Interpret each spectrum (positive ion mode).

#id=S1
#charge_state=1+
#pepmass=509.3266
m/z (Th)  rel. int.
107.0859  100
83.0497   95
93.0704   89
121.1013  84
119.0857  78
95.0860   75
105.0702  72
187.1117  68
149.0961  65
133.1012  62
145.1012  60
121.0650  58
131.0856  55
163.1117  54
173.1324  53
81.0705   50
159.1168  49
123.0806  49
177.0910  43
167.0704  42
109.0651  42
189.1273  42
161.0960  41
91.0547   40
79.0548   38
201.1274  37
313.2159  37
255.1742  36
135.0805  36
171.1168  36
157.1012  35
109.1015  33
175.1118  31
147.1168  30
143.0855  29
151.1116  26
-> No confident match or formula. tR 724 s.

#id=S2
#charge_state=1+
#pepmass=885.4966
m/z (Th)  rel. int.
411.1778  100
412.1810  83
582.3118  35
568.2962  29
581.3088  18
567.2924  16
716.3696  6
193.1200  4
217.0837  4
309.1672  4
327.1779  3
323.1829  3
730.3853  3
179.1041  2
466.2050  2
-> No annotation. tR 691 s.

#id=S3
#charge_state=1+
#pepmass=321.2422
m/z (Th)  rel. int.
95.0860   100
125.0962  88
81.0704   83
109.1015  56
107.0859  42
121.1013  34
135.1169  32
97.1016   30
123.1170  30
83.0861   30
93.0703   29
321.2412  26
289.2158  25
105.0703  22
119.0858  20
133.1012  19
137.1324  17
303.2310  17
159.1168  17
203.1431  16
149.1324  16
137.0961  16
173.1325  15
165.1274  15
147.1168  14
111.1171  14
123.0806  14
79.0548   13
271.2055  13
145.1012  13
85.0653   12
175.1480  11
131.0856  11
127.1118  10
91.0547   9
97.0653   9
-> The ion is C20H33O3+. (p = 1.00). tR 712 s.
Assigned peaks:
  79.0548 C6H7+
  81.0704 C6H9+
  83.0861 C6H11+
  85.0653 C5H9O+
  91.0547 C7H7+
  93.0703 C7H9+
  95.0860 C7H11+
  97.0653 C6H9O+
  97.1016 C7H13+
  105.0703 C8H9+
  107.0859 C8H11+
  109.1015 C8H13+
  111.1171 C8H15+
  119.0858 C9H11+
  121.1013 C9H13+
  123.0806 C8H11O+
  123.1170 C9H15+
  125.0962 C8H13O+
  127.1118 C8H15O+
  131.0856 C10H11+
  133.1012 C10H13+
  135.1169 C10H15+
  137.0961 C9H13O+
  137.1324 C10H17+
  145.1012 C11H13+
  147.1168 C11H15+
  149.1324 C11H17+
  159.1168 C12H15+
  165.1274 C11H17O+
  173.1325 C13H17+
  175.1480 C13H19+
  203.1431 C14H19O+
  271.2055 C19H27O+ (CH6O2 lost)
  321.2412 C20H33O3+ (precursor)

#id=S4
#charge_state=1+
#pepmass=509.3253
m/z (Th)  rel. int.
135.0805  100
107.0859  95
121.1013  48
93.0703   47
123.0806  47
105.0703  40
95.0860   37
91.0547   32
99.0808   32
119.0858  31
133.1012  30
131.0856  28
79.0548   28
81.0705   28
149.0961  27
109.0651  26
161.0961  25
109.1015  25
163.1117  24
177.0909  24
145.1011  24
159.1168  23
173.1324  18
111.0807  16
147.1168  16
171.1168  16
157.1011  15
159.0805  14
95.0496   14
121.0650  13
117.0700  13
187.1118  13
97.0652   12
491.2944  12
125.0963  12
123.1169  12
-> Ion formula probably C32H45O5+. (p = 0.79). tR 727 s.
Assigned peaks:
  79.0548 C6H7+
  81.0705 C6H9+
  91.0547 C7H7+
  93.0703 C7H9+
  95.0496 C6H7O+
  95.0860 C7H11+
  97.0652 C6H9O+
  99.0808 C6H11O+
  105.0703 C8H9+
  107.0859 C8H11+
  109.0651 C7H9O+
  109.1015 C8H13+
  111.0807 C7H11O+
  117.0700 C9H9+
  119.0858 C9H11+
  121.0650 C8H9O+
  121.1013 C9H13+
  123.0806 C8H11O+
  123.1169 C9H15+
  125.0963 C8H13O+
  131.0856 C10H11+
  133.1012 C10H13+
  135.0805 C9H11O+
  145.1011 C11H13+
  147.1168 C11H15+
  149.0961 C10H13O+
  157.1011 C12H13+
  159.0805 C11H11O+
  159.1168 C12H15+
  161.0961 C11H13O+
  163.1117 C11H15O+
  171.1168 C13H15+
  173.1324 C13H17+
  177.0909 C11H13O2+
  187.1118 C13H15O+

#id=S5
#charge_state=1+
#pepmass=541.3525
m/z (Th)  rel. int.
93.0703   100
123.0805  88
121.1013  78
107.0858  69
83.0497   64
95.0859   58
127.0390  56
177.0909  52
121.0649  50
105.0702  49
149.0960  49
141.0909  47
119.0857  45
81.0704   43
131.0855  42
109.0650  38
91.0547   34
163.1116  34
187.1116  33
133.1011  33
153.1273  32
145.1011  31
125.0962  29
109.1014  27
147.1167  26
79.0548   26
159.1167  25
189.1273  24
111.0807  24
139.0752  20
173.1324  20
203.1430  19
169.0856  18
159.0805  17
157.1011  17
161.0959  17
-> Ion C33H49O6+, likely [M+H]+ of C33H48O6; structure open. (p = 0.74). tR 723 s.
Ranked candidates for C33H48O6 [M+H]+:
  Leptomycin, CCC(C=CC1OC(=O)C=CC1C)=CC(C)CC=CC(C)=CC(C)C(=O)C(C)C(O)C(C)CC(C)=CC(=O)O, p=0.15
  none of these, p=0.85
Assigned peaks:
  79.0548 C6H7+
  81.0704 C6H9+
  83.0497 C5H7O+
  91.0547 C7H7+
  93.0703 C7H9+
  95.0859 C7H11+
  105.0702 C8H9+
  107.0858 C8H11+
  109.0650 C7H9O+
  109.1014 C8H13+
  111.0807 C7H11O+
  119.0857 C9H11+
  121.0649 C8H9O+
  121.1013 C9H13+
  123.0805 C8H11O+
  125.0962 C8H13O+
  127.0390 C6H7O3+
  131.0855 C10H11+
  133.1011 C10H13+
  139.0752 C8H11O2+
  141.0909 C8H13O2+
  145.1011 C11H13+
  147.1167 C11H15+
  149.0960 C10H13O+
  153.1273 C10H17O+
  157.1011 C12H13+
  159.0805 C11H11O+
  159.1167 C12H15+
  161.0959 C11H13O+
  163.1116 C11H15O+
  169.0856 C9H13O3+
  173.1324 C13H17+
  177.0909 C11H13O2+
  187.1116 C13H15O+
  189.1273 C13H17O+
  203.1430 C14H19O+

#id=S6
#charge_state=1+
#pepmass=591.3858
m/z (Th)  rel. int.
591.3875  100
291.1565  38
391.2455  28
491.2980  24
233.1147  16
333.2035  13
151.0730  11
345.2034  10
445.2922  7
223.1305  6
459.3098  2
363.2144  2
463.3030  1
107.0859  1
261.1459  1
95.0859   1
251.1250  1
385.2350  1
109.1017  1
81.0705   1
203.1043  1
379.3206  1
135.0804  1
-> Ion C32H56NaO8+, likely [M+Na]+ of C32H56O8; structure open. (p = 0.98). tR 695 s.
Assigned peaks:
  151.0730 C7H12NaO2+
  223.1305 C11H20NaO3+
  233.1147 C12H18NaO3+
  291.1565 C15H24NaO4+
  333.2035 C18H30NaO4+
  345.2034 C19H30NaO4+
  363.2144 C19H32NaO5+
  391.2455 C21H36NaO5+
  445.2922 C25H42NaO5+
  459.3098 C26H44NaO5+
  491.2980 C26H44NaO7+
  591.3875 C32H56NaO8+ (precursor)

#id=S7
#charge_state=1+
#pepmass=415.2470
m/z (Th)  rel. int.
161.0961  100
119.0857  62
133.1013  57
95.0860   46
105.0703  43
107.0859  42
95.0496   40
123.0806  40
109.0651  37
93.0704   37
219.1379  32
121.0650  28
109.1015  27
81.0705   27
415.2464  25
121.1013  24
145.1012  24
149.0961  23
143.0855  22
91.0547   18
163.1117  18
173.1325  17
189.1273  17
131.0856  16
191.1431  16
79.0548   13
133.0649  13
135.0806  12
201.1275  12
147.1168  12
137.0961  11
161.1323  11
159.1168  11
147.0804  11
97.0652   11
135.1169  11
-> The ion is C25H35O5+. (p = 0.98). tR 710 s.
Assigned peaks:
  79.0548 C6H7+
  81.0705 C6H9+
  91.0547 C7H7+
  93.0704 C7H9+
  95.0496 C6H7O+
  95.0860 C7H11+
  97.0652 C6H9O+
  105.0703 C8H9+
  107.0859 C8H11+
  109.0651 C7H9O+
  109.1015 C8H13+
  119.0857 C9H11+
  121.0650 C8H9O+
  121.1013 C9H13+
  123.0806 C8H11O+
  131.0856 C10H11+
  133.0649 C9H9O+
  133.1013 C10H13+
  135.0806 C9H11O+
  135.1169 C10H15+
  137.0961 C9H13O+
  143.0855 C11H11+
  145.1012 C11H13+
  147.0804 C10H11O+
  147.1168 C11H15+
  149.0961 C10H13O+
  159.1168 C12H15+
  161.0961 C11H13O+
  161.1323 C12H17+
  163.1117 C11H15O+
  173.1325 C13H17+
  189.1273 C13H17O+
  191.1431 C13H19O+
  201.1275 C14H17O+
  219.1379 C14H19O2+
  415.2464 C25H35O5+ (precursor)

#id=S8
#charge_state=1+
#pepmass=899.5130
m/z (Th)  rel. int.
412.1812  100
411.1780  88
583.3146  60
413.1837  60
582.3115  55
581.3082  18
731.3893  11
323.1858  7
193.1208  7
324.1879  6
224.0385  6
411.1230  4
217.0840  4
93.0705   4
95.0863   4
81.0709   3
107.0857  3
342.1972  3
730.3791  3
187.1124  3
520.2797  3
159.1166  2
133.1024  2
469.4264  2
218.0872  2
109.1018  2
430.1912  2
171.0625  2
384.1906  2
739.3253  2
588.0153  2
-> Unassigned. tR 708 s.

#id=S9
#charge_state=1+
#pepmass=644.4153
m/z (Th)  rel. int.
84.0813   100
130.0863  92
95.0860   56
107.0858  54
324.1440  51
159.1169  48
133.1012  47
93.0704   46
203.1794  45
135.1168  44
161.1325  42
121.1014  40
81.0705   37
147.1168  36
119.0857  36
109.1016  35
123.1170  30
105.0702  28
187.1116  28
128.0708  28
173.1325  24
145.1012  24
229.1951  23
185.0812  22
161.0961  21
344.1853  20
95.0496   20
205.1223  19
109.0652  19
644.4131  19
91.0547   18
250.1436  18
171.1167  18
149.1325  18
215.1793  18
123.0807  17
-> The ion is C37H58NO8+. (p = 0.98). tR 718 s.
Assigned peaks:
  81.0705 C6H9+
  84.0813 C5H10N+
  91.0547 C7H7+
  93.0704 C7H9+
  95.0496 C6H7O+
  95.0860 C7H11+
  105.0702 C8H9+
  107.0858 C8H11+
  109.0652 C7H9O+
  109.1016 C8H13+
  119.0857 C9H11+
  121.1014 C9H13+
  123.0807 C8H11O+
  123.1170 C9H15+
  128.0708 C6H10NO2+
  130.0863 C6H12NO2+
  133.1012 C10H13+
  135.1168 C10H15+
  145.1012 C11H13+
  147.1168 C11H15+
  149.1325 C11H17+
  159.1169 C12H15+
  161.0961 C11H13O+
  161.1325 C12H17+
  171.1167 C13H15+
  173.1325 C13H17+
  185.0812 C9H13O4+
  187.1116 C13H15O+
  203.1794 C15H23+
  205.1223 C13H17O2+
  215.1793 C16H23+
  229.1951 C17H25+
  250.1436 C14H20NO3+
  324.1440 C16H22NO6+
  344.1853 C20H26NO4+
  644.4131 C37H58NO8+ (precursor)

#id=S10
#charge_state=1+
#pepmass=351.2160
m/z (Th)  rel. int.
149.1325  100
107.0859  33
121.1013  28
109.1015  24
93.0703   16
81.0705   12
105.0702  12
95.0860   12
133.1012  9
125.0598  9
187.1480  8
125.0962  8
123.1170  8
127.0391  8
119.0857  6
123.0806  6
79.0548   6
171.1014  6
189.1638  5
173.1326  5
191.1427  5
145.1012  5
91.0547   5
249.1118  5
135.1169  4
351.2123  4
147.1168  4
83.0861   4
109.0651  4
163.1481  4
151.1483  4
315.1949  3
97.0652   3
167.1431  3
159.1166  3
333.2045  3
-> The ion is C20H31O5+. (p = 0.98). tR 698 s.
Assigned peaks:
  79.0548 C6H7+
  81.0705 C6H9+
  91.0547 C7H7+
  93.0703 C7H9+
  95.0860 C7H11+
  105.0702 C8H9+
  107.0859 C8H11+
  109.1015 C8H13+
  119.0857 C9H11+
  121.1013 C9H13+
  123.0806 C8H11O+
  123.1170 C9H15+
  125.0598 C7H9O2+
  125.0962 C8H13O+
  127.0391 C6H7O3+
  133.1012 C10H13+
  135.1169 C10H15+
  145.1012 C11H13+
  147.1168 C11H15+
  149.1325 C11H17+
  171.1014 C9H15O3+
  173.1326 C13H17+
  187.1480 C14H19+
  189.1638 C14H21+
  191.1427 C13H19O+
  249.1118 C14H17O4+

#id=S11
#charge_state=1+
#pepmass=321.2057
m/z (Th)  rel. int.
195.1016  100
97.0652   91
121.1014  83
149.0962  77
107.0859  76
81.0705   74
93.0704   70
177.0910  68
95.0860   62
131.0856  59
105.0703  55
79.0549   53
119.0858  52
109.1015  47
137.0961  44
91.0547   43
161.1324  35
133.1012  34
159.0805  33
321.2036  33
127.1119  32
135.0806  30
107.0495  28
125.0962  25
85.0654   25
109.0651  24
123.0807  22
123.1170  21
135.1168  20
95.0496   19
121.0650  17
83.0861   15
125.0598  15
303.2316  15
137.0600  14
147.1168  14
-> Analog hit: FA 18:3;O2 | [M+H-H2O]+ | delta +27.9949 | +CO. Ion formula C19H29O4+. Treat the relationship as a lead only. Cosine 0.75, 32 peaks. tR 705 s.
Assigned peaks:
  79.0549 C6H7+
  81.0705 C6H9+
  83.0861 C6H11+
  85.0654 C5H9O+
  91.0547 C7H7+
  93.0704 C7H9+
  95.0496 C6H7O+
  95.0860 C7H11+
  97.0652 C6H9O+
  105.0703 C8H9+
  107.0495 C7H7O+
  107.0859 C8H11+
  109.0651 C7H9O+
  109.1015 C8H13+
  119.0858 C9H11+
  121.0650 C8H9O+
  121.1014 C9H13+
  123.0807 C8H11O+
  123.1170 C9H15+
  125.0598 C7H9O2+
  125.0962 C8H13O+
  131.0856 C10H11+
  133.1012 C10H13+
  135.0806 C9H11O+
  135.1168 C10H15+
  137.0600 C8H9O2+
  137.0961 C9H13O+
  147.1168 C11H15+
  149.0962 C10H13O+
  159.0805 C11H11O+
  177.0910 C11H13O2+
  321.2036 C19H29O4+ (precursor)

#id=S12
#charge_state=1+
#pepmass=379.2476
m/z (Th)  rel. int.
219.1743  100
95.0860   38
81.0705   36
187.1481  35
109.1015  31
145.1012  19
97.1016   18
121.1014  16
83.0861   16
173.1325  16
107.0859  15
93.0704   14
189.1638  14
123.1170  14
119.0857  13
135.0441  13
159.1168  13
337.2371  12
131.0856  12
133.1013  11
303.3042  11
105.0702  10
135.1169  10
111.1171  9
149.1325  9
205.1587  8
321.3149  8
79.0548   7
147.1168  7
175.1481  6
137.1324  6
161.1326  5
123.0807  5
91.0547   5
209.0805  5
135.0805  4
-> The ion is C22H35O5+. (p = 1.00). tR 717 s.
Assigned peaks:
  79.0548 C6H7+
  81.0705 C6H9+
  83.0861 C6H11+
  91.0547 C7H7+
  93.0704 C7H9+
  95.0860 C7H11+
  97.1016 C7H13+
  105.0702 C8H9+
  107.0859 C8H11+
  109.1015 C8H13+
  111.1171 C8H15+
  119.0857 C9H11+
  121.1014 C9H13+
  123.0807 C8H11O+
  123.1170 C9H15+
  131.0856 C10H11+
  133.1013 C10H13+
  135.0441 C8H7O2+
  135.0805 C9H11O+
  135.1169 C10H15+
  137.1324 C10H17+
  145.1012 C11H13+
  147.1168 C11H15+
  149.1325 C11H17+
  159.1168 C12H15+
  161.1326 C12H17+
  173.1325 C13H17+
  175.1481 C13H19+
  187.1481 C14H19+
  189.1638 C14H21+
  205.1587 C14H21O+
  209.0805 C11H13O4+
  219.1743 C15H23O+
  337.2371 C20H33O4+ (C2H2O lost)

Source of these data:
Organism or sample type: Streptomyces sp. 11-1-2
Mass spectrometer: Q Exactive
Run details: time: 14 days; material: agar culture ethyl acetate extract; strain: 11-1-2; genotype: wild type; medium: modified maltose-yeast extract-malt extract agar
Study: Metabolomics of plant pathogen Streptomyces sp. 11-1-2
Repository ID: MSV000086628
